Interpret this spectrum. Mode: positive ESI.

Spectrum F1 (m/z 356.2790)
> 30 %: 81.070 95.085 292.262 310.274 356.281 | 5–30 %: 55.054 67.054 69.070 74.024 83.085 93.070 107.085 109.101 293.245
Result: Ion C20H38NO4+, likely [M+H]+ of C20H37NO4; structure open. (p = 0.76). RT = 342 s.
Peak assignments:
- 55.054 C4H7+
- 67.054 C5H7+
- 69.070 C5H9+
- 74.024 C2H4NO2+
- 81.070 C6H9+
- 83.085 C6H11+
- 93.070 C7H9+
- 95.085 C7H11+
- 107.085 C8H11+
- 109.101 C8H13+
- 292.262 C19H34NO+ (loss of CH2O2 + H2O)
- 310.274 C19H36NO2+ (loss of CH2O2)
- 356.281 precursor

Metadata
Species: Mus musculus
Acquired on: Q Exactive
Preparation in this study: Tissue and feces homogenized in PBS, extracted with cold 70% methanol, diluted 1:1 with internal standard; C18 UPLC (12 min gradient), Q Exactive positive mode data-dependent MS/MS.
Material: feces
Extract: 70% methanol
Genotype: heterozygous Baat knockout
Study: BAAT knockout mouse metabolome
